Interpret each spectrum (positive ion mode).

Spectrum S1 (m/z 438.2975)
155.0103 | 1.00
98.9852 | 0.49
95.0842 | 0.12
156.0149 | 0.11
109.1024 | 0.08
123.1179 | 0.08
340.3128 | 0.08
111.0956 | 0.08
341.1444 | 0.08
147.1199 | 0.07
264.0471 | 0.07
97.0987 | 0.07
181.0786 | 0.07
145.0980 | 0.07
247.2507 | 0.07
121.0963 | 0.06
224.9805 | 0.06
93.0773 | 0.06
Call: Ion formula C21H45NO6P+; adduct and structure open. Observed at 307 s.
Peak formulas, by exact mass: 155.0103 = C3H8O5P+

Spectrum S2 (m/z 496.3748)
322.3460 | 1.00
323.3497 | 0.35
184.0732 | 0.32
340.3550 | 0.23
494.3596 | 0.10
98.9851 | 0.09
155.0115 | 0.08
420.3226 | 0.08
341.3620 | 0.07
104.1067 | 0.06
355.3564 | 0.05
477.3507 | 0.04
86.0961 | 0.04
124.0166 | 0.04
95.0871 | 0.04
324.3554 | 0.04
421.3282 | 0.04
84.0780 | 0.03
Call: Ion C25H55NO6P+, likely [M+H]+ of C25H54NO6P; structure open. Observed at 320 s.
Peak formulas, by exact mass: 420.3226 = C22H47NO4P+ loss of C3H8O2; 355.3564 = C23H47O2+ loss of C2H8NO4P; 340.3550 = C22H46NO+ loss of C3H9O5P; 322.3460 = C22H44N+ loss of C3H11O6P; 184.0732 = C5H15NO4P+; 104.1067 = C5H14NO+; 86.0961 = C5H12N+

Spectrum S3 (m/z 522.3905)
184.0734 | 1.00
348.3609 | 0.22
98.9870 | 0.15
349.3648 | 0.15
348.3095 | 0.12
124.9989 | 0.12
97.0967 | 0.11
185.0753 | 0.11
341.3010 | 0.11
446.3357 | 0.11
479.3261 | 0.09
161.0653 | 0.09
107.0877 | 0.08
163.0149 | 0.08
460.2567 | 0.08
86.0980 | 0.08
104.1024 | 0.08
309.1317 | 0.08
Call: Ion formula C27H57NO6P+; adduct and structure open. Observed at 326 s.
Peak formulas, by exact mass: 348.3609 = C24H46N+ loss of C3H11O6P; 184.0734 = C5H15NO4P+; 163.0149 = C5H8O4P+; 124.9989 = C2H6O4P+

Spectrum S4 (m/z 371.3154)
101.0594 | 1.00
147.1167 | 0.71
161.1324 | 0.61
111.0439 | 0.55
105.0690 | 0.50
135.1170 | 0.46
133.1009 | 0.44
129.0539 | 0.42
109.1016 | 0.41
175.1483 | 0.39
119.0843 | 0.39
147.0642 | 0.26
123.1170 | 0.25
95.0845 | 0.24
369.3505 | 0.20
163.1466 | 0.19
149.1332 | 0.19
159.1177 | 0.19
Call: Ion C22H43O4+, likely [M+H]+ of C22H42O4; structure open. Observed at 414 s.
Peak formulas, by exact mass: 175.1483 = C13H19+ loss of C9H24O4; 161.1324 = C12H17+; 149.1332 = C11H17+; 147.1167 = C11H15+; 147.0642 = C6H11O4+; 135.1170 = C10H15+; 133.1009 = C10H13+; 129.0539 = C6H9O3+; 123.1170 = C9H15+; 111.0439 = C6H7O2+; 109.1016 = C8H13+; 105.0690 = C8H9+; 101.0594 = C5H9O2+; 95.0845 = C7H11+
Candidates for C22H42O4 [M+H]+, with the chance of each: Di(2-ethylhexyl) adipate, CCCCC(CC)COC(=O)CCCCC(=O)OCC(CC)CCCC (0.08); Dioctyl adipate, CCCCCCCCOC(=O)CCCCC(=O)OCCCCCCCC (0.05); none of these (0.87)

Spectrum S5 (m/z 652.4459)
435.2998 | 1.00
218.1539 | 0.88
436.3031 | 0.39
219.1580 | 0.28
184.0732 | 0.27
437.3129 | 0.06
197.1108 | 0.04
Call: No confident match or formula. Observed at 421 s.

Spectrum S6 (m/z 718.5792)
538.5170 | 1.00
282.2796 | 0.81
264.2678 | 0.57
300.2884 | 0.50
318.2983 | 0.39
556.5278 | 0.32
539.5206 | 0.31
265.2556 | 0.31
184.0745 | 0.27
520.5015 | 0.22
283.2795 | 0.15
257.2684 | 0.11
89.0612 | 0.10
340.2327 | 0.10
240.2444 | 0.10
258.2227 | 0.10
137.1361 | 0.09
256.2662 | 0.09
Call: Ion C40H80NO9+, likely [M+H]+ of C40H79NO9; structure open. Class: Fatty Acyls. Observed at 437 s.
Peak formulas, by exact mass: 556.5278 = C34H70NO4+ loss of C6H10O5; 538.5170 = C34H68NO3+ loss of C6H12O6; 520.5015 = C38H64+•; 340.2327 = C15H34NO7+; 318.2983 = C18H40NO3+; 300.2884 = C18H38NO2+; 282.2796 = C18H36NO+; 264.2678 = C18H34N+; 258.2227 = C18H28N+; 184.0745 = C12H10NO+

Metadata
Organism or sample type: Mus musculus
MS platform: impact
Genotype: ApoE knockout
Material: feces
Study: ApoE-Knockout Mice Hypoxia Antibiotics
